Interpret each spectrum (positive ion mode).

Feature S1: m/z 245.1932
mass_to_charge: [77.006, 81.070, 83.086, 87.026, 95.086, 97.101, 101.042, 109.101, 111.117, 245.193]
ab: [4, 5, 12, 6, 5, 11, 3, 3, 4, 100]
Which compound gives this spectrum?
Likely formula C14H28OS ([M+H]+, ion C14H29OS+). Estimated probability 0.90. Elutes at 718 s.
Peak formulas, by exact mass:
- 77.006 C2H5OS+
- 81.070 C6H9+
- 83.086 C6H11+
- 87.026 C4H7S+
- 95.086 C7H11+
- 97.101 C7H13+
- 101.042 C5H9S+
- 109.101 C8H13+
- 111.117 C8H15+
- 245.193 precursor

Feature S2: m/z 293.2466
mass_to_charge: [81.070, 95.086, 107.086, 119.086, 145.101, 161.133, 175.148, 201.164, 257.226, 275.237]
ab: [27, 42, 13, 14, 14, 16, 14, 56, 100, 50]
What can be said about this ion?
Likely formula C19H32O2 ([M+H]+, ion C19H33O2+). Estimated probability 0.85. Elutes at 750 s.
Peak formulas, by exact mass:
- 81.070 C6H9+
- 95.086 C7H11+
- 107.086 C8H11+
- 119.086 C9H11+
- 145.101 C11H13+
- 161.133 C12H17+
- 175.148 C13H19+
- 257.226 C19H29+ (loss of 2 H2O)
- 275.237 C19H31O+ (loss of H2O)

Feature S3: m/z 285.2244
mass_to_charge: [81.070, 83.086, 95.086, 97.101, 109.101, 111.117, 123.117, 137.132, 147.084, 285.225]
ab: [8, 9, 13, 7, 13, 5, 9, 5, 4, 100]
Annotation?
Likely formula C17H32OS ([M+H]+, ion C17H33OS+). Estimated probability 0.91. Elutes at 760 s.
Peak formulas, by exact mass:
- 81.070 C6H9+
- 83.086 C6H11+
- 95.086 C7H11+
- 97.101 C7H13+
- 109.101 C8H13+
- 111.117 C8H15+
- 123.117 C9H15+
- 137.132 C10H17+
- 147.084 C7H15OS+
- 285.225 precursor

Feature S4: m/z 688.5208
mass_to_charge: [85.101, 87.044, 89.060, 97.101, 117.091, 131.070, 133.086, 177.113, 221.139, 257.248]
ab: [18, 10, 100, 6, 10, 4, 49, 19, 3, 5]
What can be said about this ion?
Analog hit: Polidocanol | CCCCCCCCCCCCOCCOCCOCCOCCOCCOCCOCCOCCOCCO | [M+NH4]+ | delta +88.0524 | +C4H8O2. (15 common, 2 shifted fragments) Ion C34H74NO12+, neutral C34H70O12. The scaffold is a hypothesis. Elutes at 753 s.
Peak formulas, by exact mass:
- 85.101 C6H13+
- 87.044 C4H7O2+
- 89.060 C4H9O2+
- 97.101 C7H13+
- 117.091 C6H13O2+
- 131.070 C6H11O3+
- 133.086 C6H13O3+
- 177.113 C8H17O4+
- 221.139 C10H21O5+
- 257.248 C16H33O2+

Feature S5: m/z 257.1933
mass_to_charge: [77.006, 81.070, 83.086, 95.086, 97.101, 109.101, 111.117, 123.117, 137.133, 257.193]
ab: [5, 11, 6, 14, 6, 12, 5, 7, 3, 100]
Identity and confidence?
Likely formula C15H28OS ([M+H]+, ion C15H29OS+). Estimated probability 0.90. Elutes at 725 s.
Peak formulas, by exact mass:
- 77.006 C2H5OS+
- 81.070 C6H9+
- 83.086 C6H11+
- 95.086 C7H11+
- 97.101 C7H13+
- 109.101 C8H13+
- 111.117 C8H15+
- 123.117 C9H15+
- 137.133 C10H17+
- 257.193 precursor

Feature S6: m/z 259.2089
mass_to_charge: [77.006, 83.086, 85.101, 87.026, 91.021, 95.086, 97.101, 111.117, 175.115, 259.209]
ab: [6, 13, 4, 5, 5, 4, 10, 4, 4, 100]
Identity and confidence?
Likely formula C15H30OS ([M+H]+, ion C15H31OS+). Estimated probability 0.92. Elutes at 748 s.
Peak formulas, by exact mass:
- 77.006 C2H5OS+
- 83.086 C6H11+
- 85.101 C6H13+
- 87.026 C4H7S+
- 91.021 C3H7OS+
- 95.086 C7H11+
- 97.101 C7H13+
- 111.117 C8H15+
- 175.115 C9H19OS+ (loss of C6H12)
- 259.209 precursor

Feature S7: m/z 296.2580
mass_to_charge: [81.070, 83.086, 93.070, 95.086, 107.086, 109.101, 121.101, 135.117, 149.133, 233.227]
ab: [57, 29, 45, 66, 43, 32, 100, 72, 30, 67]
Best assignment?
Composition C18H34NO2+; not identified further. Estimated probability 0.98. Elutes at 725 s.
Peak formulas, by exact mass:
- 81.070 C6H9+
- 83.086 C6H11+
- 93.070 C7H9+
- 95.086 C7H11+
- 107.086 C8H11+
- 109.101 C8H13+
- 121.101 C9H13+
- 135.117 C10H15+
- 149.133 C11H17+
- 233.227 C17H29+ (loss of CH5NO2)

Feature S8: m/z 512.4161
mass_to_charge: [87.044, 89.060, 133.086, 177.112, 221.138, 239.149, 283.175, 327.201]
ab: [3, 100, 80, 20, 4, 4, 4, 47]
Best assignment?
Likely formula C26H54O8 ([M+NH4]+, ion C26H58NO8+). Likely class: Organooxygen compounds. Estimated probability 0.96. Elutes at 750 s.
Peak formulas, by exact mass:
- 89.060 C4H9O2+
- 133.086 C6H13O3+
- 177.112 C8H17O4+
- 239.149 C10H23O6+
- 283.175 C12H27O7+
- 327.201 C14H31O8+
Possible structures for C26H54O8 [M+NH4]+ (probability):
- Dodecylheptaglycol, CCCCCCCCCCCCOCCOCCOCCOCCOCCOCCOCCO: 0.30
- CCCCCCCCCCC(C)OCCOCCOCCOCCOCCOCCOCCO (in silico): 0.05
- something else: 0.65

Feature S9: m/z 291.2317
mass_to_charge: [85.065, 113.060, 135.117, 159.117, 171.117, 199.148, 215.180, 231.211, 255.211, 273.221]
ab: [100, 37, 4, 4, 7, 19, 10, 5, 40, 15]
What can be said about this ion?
Composition C19H31O2+; not identified further. Estimated probability 1.00. Elutes at 743 s.
Peak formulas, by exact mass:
- 85.065 C5H9O+
- 113.060 C6H9O2+
- 135.117 C10H15+
- 215.180 C16H23+ (loss of C3H8O2)
- 231.211 C17H27+ (loss of C2H4O2)
- 255.211 C19H27+ (loss of 2 H2O)
- 273.221 C19H29O+ (loss of H2O)

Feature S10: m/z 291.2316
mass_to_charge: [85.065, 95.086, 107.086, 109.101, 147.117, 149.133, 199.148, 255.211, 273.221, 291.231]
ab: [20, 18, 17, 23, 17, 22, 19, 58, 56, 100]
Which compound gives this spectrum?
Ion formula probably C19H31O2+. Possibly formed in the source. Estimated probability 0.74. Elutes at 726 s.
Peak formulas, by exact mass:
- 85.065 C5H9O+
- 95.086 C7H11+
- 107.086 C8H11+
- 109.101 C8H13+
- 147.117 C11H15+
- 149.133 C11H17+
- 255.211 C19H27+ (loss of 2 H2O)
- 273.221 C19H29O+ (loss of H2O)
- 291.231 precursor

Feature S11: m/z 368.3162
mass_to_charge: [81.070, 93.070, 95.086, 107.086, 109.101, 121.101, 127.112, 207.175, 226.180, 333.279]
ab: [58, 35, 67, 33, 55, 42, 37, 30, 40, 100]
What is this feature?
Likely formula C22H41NO3 ([M+H]+, ion C22H42NO3+). Estimated probability 0.74. Elutes at 758 s.
Peak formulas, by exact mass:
- 81.070 C6H9+
- 93.070 C7H9+
- 95.086 C7H11+
- 107.086 C8H11+
- 109.101 C8H13+
- 121.101 C9H13+
- 127.112 C8H15O+
- 207.175 C14H23O+
- 226.180 C13H24NO2+
- 333.279 C22H37O2+ (loss of H2O + NH3)

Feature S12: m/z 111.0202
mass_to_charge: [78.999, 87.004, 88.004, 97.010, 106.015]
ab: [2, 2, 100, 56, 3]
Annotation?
Unassigned. Elutes at 753 s.

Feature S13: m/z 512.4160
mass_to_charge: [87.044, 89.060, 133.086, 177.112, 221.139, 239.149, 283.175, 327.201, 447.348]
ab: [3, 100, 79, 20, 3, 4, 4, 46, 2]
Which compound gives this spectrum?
Likely formula C26H54O8 ([M+NH4]+, ion C26H58NO8+). Likely class: Organooxygen compounds. Estimated probability 0.96. Elutes at 744 s.
Peak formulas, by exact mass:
- 89.060 C4H9O2+
- 133.086 C6H13O3+
- 177.112 C8H17O4+
- 239.149 C10H23O6+
- 327.201 C14H31O8+
Possible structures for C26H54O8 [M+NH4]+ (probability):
- Dodecylheptaglycol, CCCCCCCCCCCCOCCOCCOCCOCCOCCOCCOCCO: 0.30
- CCCCCCCCCCC(C)OCCOCCOCCOCCOCCOCCOCCO (in silico): 0.05
- something else: 0.65

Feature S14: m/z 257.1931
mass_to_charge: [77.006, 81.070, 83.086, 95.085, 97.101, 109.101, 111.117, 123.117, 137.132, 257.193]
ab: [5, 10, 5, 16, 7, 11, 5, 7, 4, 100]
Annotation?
Likely formula C15H28OS ([M+H]+, ion C15H29OS+). Estimated probability 0.90. Elutes at 719 s.
Peak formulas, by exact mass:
- 77.006 C2H5OS+
- 81.070 C6H9+
- 83.086 C6H11+
- 95.085 C7H11+
- 97.101 C7H13+
- 109.101 C8H13+
- 111.117 C8H15+
- 123.117 C9H15+
- 137.132 C10H17+
- 257.193 precursor

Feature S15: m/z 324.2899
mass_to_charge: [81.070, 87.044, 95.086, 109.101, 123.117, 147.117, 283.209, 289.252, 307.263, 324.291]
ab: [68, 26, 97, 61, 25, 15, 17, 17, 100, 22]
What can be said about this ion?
Composition C20H38NO2+; not identified further. Estimated probability 1.00. Elutes at 745 s.
Peak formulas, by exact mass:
- 81.070 C6H9+
- 87.044 C4H7O2+
- 95.086 C7H11+
- 109.101 C8H13+
- 123.117 C9H15+
- 147.117 C11H15+
- 289.252 C20H33O+ (loss of H2O + NH3)
- 307.263 C20H35O2+ (loss of NH3)
- 324.291 precursor

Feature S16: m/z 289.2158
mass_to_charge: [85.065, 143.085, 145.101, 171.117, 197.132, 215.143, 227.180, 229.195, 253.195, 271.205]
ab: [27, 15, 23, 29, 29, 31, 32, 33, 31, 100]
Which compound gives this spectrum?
Composition C19H29O2+; not identified further. Estimated probability 1.00. Elutes at 720 s.
Peak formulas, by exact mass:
- 85.065 C5H9O+
- 143.085 C11H11+
- 145.101 C11H13+
- 171.117 C13H15+
- 215.143 C15H19O+ (loss of C4H10O)
- 227.180 C17H23+ (loss of C2H6O2)
- 229.195 C17H25+ (loss of C2H4O2)
- 253.195 C19H25+ (loss of 2 H2O)
- 271.205 C19H27O+ (loss of H2O)

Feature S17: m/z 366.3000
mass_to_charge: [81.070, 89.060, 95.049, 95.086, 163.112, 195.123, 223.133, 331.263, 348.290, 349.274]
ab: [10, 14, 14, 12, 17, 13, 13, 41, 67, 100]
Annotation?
Composition C22H40NO3+; not identified further. Estimated probability 0.99. Elutes at 723 s.
Peak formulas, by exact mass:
- 81.070 C6H9+
- 95.049 C6H7O+
- 95.086 C7H11+
- 163.112 C11H15O+
- 223.133 C13H19O3+
- 331.263 C22H35O2+ (loss of H2O + NH3)
- 348.290 C22H38NO2+ (loss of H2O)
- 349.274 C22H37O3+ (loss of NH3)

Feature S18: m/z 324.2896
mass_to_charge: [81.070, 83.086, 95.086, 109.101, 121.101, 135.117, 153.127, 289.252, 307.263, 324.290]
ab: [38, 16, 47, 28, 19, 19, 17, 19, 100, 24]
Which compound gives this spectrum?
Composition C20H38NO2+; not identified further. Estimated probability 1.00. Elutes at 756 s.
Peak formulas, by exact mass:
- 81.070 C6H9+
- 83.086 C6H11+
- 95.086 C7H11+
- 109.101 C8H13+
- 121.101 C9H13+
- 135.117 C10H15+
- 153.127 C10H17O+
- 289.252 C20H33O+ (loss of H2O + NH3)
- 307.263 C20H35O2+ (loss of NH3)
- 324.290 precursor

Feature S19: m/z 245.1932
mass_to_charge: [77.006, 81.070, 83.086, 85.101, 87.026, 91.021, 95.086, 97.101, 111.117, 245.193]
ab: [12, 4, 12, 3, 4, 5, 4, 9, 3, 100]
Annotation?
Likely formula C14H28OS ([M+H]+, ion C14H29OS+). Estimated probability 0.90. Elutes at 724 s.
Peak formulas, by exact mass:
- 77.006 C2H5OS+
- 81.070 C6H9+
- 83.086 C6H11+
- 85.101 C6H13+
- 87.026 C4H7S+
- 91.021 C3H7OS+
- 95.086 C7H11+
- 97.101 C7H13+
- 111.117 C8H15+
- 245.193 precursor

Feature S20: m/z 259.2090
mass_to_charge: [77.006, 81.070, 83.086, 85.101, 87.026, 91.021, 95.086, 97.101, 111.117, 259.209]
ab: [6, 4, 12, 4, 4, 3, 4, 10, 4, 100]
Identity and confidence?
Likely formula C15H30OS ([M+H]+, ion C15H31OS+). Estimated probability 0.92. Elutes at 742 s.
Peak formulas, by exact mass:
- 77.006 C2H5OS+
- 81.070 C6H9+
- 83.086 C6H11+
- 85.101 C6H13+
- 87.026 C4H7S+
- 91.021 C3H7OS+
- 95.086 C7H11+
- 97.101 C7H13+
- 111.117 C8H15+
- 259.209 precursor

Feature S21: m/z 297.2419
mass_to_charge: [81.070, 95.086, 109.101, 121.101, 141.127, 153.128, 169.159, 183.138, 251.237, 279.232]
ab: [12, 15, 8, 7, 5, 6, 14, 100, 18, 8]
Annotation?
Composition C18H33O3+; not identified further. Estimated probability 0.99. Elutes at 738 s.
Peak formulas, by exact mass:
- 81.070 C6H9+
- 95.086 C7H11+
- 109.101 C8H13+
- 121.101 C9H13+
- 141.127 C9H17O+
- 153.128 C10H17O+
- 169.159 C11H21O+
- 183.138 C11H19O2+
- 251.237 C17H31O+ (loss of CH2O2)
- 279.232 C18H31O2+ (loss of H2O)

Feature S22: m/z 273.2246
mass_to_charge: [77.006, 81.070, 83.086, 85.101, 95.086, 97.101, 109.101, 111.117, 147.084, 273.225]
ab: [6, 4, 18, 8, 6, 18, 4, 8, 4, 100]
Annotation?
Likely formula C16H32OS ([M+H]+, ion C16H33OS+). Estimated probability 0.90. Elutes at 755 s.
Peak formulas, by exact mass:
- 77.006 C2H5OS+
- 81.070 C6H9+
- 83.086 C6H11+
- 85.101 C6H13+
- 95.086 C7H11+
- 97.101 C7H13+
- 109.101 C8H13+
- 111.117 C8H15+
- 147.084 C7H15OS+
- 273.225 precursor

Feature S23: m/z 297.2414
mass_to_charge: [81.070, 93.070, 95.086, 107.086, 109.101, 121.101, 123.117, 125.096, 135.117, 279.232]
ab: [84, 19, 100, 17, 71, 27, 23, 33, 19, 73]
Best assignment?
Composition C18H33O3+; not identified further. Estimated probability 1.00. Elutes at 731 s.
Peak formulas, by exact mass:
- 81.070 C6H9+
- 93.070 C7H9+
- 95.086 C7H11+
- 107.086 C8H11+
- 109.101 C8H13+
- 121.101 C9H13+
- 123.117 C9H15+
- 125.096 C8H13O+
- 135.117 C10H15+
- 279.232 C18H31O2+ (loss of H2O)

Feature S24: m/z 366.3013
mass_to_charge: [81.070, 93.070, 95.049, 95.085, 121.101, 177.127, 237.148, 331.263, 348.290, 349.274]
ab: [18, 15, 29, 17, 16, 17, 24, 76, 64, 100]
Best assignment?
Composition C22H40NO3+; not identified further. Estimated probability 1.00. Elutes at 713 s.
Peak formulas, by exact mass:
- 81.070 C6H9+
- 93.070 C7H9+
- 95.049 C6H7O+
- 95.085 C7H11+
- 121.101 C9H13+
- 177.127 C12H17O+
- 237.148 C14H21O3+
- 331.263 C22H35O2+ (loss of H2O + NH3)
- 348.290 C22H38NO2+ (loss of H2O)
- 349.274 C22H37O3+ (loss of NH3)

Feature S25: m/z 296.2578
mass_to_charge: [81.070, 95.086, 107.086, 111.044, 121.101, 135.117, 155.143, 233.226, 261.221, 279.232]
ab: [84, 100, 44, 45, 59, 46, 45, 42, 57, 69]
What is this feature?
Composition C18H34NO2+; not identified further. Estimated probability 1.00. Elutes at 712 s.
Peak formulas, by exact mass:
- 81.070 C6H9+
- 95.086 C7H11+
- 107.086 C8H11+
- 111.044 C6H7O2+
- 121.101 C9H13+
- 135.117 C10H15+
- 155.143 C10H19O+
- 233.226 C17H29+ (loss of CH5NO2)
- 261.221 C18H29O+ (loss of H2O + NH3)
- 279.232 C18H31O2+ (loss of NH3)

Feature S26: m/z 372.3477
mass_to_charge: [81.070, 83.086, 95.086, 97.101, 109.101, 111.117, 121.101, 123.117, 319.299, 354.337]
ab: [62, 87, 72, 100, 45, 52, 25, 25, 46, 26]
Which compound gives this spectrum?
Composition C22H46NO3+; not identified further. Estimated probability 1.00. Elutes at 742 s.
Peak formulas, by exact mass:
- 81.070 C6H9+
- 83.086 C6H11+
- 95.086 C7H11+
- 97.101 C7H13+
- 109.101 C8H13+
- 111.117 C8H15+
- 121.101 C9H13+
- 123.117 C9H15+
- 319.299 C22H39O+ (loss of 2 H2O + NH3)
- 354.337 C22H44NO2+ (loss of H2O)

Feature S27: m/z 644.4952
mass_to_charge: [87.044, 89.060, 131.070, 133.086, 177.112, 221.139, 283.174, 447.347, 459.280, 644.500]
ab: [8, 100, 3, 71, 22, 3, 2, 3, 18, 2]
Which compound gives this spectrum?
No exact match. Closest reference: Polidocanol, CCCCCCCCCCCCOCCOCCOCCOCCOCCOCCOCCOCCOCCO ([M+NH4]+ 600.4681), shifted by +44.0262 (+C2H4O). (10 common, 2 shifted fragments) Ion C32H70NO11+, neutral C32H66O11. Treat the relationship as a lead only. Elutes at 736 s.
Peak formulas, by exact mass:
- 87.044 C4H7O2+
- 89.060 C4H9O2+
- 131.070 C6H11O3+
- 133.086 C6H13O3+
- 177.112 C8H17O4+
- 221.139 C10H21O5+
- 283.174 C12H27O7+
- 459.280 C20H43O11+
- 644.500 precursor

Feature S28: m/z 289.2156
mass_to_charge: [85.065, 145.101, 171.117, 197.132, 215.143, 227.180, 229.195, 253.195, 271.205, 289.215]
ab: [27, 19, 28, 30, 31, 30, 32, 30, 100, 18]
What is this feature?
Composition C19H29O2+; not identified further. Estimated probability 1.00. Elutes at 715 s.
Peak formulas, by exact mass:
- 85.065 C5H9O+
- 145.101 C11H13+
- 171.117 C13H15+
- 215.143 C15H19O+ (loss of C4H10O)
- 227.180 C17H23+ (loss of C2H6O2)
- 229.195 C17H25+ (loss of C2H4O2)
- 253.195 C19H25+ (loss of 2 H2O)
- 271.205 C19H27O+ (loss of H2O)
- 289.215 precursor

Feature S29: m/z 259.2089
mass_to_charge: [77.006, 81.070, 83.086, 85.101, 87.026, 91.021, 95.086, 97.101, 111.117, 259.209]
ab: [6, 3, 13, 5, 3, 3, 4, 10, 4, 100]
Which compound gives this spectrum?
Likely formula C15H30OS ([M+H]+, ion C15H31OS+). Estimated probability 0.92. Elutes at 736 s.
Peak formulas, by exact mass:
- 77.006 C2H5OS+
- 81.070 C6H9+
- 83.086 C6H11+
- 85.101 C6H13+
- 87.026 C4H7S+
- 91.021 C3H7OS+
- 95.086 C7H11+
- 97.101 C7H13+
- 111.117 C8H15+
- 259.209 precursor

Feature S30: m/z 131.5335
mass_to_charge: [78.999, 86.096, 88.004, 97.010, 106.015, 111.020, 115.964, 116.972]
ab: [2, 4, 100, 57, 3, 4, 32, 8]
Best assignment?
No confident match or formula. Elutes at 723 s.

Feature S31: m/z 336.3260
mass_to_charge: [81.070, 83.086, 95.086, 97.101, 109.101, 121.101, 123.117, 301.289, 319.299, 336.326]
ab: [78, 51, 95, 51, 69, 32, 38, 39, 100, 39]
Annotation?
Likely formula C22H41NO ([M+H]+, ion C22H42NO+). Estimated probability 0.95. Elutes at 749 s.
Peak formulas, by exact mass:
- 81.070 C6H9+
- 83.086 C6H11+
- 95.086 C7H11+
- 97.101 C7H13+
- 109.101 C8H13+
- 121.101 C9H13+
- 123.117 C9H15+
- 301.289 C22H37+ (loss of H2O + NH3)
- 319.299 C22H39O+ (loss of NH3)
- 336.326 precursor

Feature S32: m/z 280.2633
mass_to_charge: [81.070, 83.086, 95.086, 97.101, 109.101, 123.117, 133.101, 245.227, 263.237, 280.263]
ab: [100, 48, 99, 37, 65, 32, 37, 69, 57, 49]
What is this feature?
Composition C18H34NO+; not identified further. Likely class: Fatty Acyls. Estimated probability 0.99. Elutes at 744 s.
Peak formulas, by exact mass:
- 81.070 C6H9+
- 83.086 C6H11+
- 95.086 C7H11+
- 97.101 C7H13+
- 109.101 C8H13+
- 123.117 C9H15+
- 133.101 C10H13+
- 245.227 C18H29+ (loss of H2O + NH3)
- 263.237 C18H31O+ (loss of NH3)
- 280.263 precursor

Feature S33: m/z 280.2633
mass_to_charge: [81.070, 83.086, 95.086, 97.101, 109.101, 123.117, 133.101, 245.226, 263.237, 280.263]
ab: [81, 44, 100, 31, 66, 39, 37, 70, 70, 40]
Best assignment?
Composition C18H34NO+; not identified further. Likely class: Fatty Acyls. Estimated probability 0.99. Elutes at 738 s.
Peak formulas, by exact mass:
- 81.070 C6H9+
- 83.086 C6H11+
- 95.086 C7H11+
- 97.101 C7H13+
- 109.101 C8H13+
- 123.117 C9H15+
- 133.101 C10H13+
- 245.226 C18H29+ (loss of H2O + NH3)
- 263.237 C18H31O+ (loss of NH3)
- 280.263 precursor

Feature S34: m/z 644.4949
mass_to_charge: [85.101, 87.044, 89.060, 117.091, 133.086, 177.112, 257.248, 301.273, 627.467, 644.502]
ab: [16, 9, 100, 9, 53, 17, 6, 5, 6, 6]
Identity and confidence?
Level 3: related to the [M+NH4]+ ion of Polidocanol, CCCCCCCCCCCCOCCOCCOCCOCCOCCOCCOCCOCCOCCO, with +C2H4O (+44.0262 Da). 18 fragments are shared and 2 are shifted. So [M+NH4]+ of C32H66O11. Treat the relationship as a lead only. Elutes at 753 s.
Peak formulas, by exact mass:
- 85.101 C6H13+
- 87.044 C4H7O2+
- 89.060 C4H9O2+
- 117.091 C6H13O2+
- 133.086 C6H13O3+
- 177.112 C8H17O4+
- 257.248 C16H33O2+
- 301.273 C18H37O3+
- 627.467 C32H67O11+ (loss of NH3)

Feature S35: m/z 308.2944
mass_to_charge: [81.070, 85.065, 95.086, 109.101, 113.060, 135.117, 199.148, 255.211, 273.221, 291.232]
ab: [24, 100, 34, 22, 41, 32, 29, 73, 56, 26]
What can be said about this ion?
Composition C20H38NO+; not identified further. Estimated probability 0.96. Elutes at 746 s.
Peak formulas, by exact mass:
- 81.070 C6H9+
- 85.065 C5H9O+
- 95.086 C7H11+
- 109.101 C8H13+
- 135.117 C10H15+

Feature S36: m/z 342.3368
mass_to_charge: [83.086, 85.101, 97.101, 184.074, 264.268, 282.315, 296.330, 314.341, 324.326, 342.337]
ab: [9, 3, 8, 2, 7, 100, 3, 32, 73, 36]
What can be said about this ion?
Likely formula C21H43NO2 ([M+H]+, ion C21H44NO2+). Estimated probability 0.96. Elutes at 755 s.
Peak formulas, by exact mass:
- 83.086 C6H11+
- 97.101 C7H13+
- 264.268 C18H34N+ (loss of C3H10O2)
- 282.315 C19H40N+ (loss of C2H4O2)
- 314.341 C20H44NO+ (loss of CO)
- 324.326 C21H42NO+ (loss of H2O)
- 342.337 precursor

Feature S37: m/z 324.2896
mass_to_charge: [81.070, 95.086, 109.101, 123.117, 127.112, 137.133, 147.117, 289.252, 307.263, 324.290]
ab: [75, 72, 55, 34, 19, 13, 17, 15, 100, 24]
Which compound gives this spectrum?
Composition C20H38NO2+; not identified further. Estimated probability 1.00. Elutes at 750 s.
Peak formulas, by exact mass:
- 81.070 C6H9+
- 95.086 C7H11+
- 109.101 C8H13+
- 123.117 C9H15+
- 127.112 C8H15O+
- 137.133 C10H17+
- 147.117 C11H15+
- 289.252 C20H33O+ (loss of H2O + NH3)
- 307.263 C20H35O2+ (loss of NH3)
- 324.290 precursor

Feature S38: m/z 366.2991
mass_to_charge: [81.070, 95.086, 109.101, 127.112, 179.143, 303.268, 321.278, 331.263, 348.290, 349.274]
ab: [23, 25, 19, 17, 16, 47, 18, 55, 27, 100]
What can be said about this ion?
Composition C22H40NO3+; not identified further. Estimated probability 1.00. Elutes at 732 s.
Peak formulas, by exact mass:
- 81.070 C6H9+
- 95.086 C7H11+
- 109.101 C8H13+
- 127.112 C8H15O+
- 179.143 C12H19O+
- 303.268 C21H35O+ (loss of CH5NO2)
- 321.278 C21H37O2+ (loss of CH3NO)
- 331.263 C22H35O2+ (loss of H2O + NH3)
- 348.290 C22H38NO2+ (loss of H2O)
- 349.274 C22H37O3+ (loss of NH3)
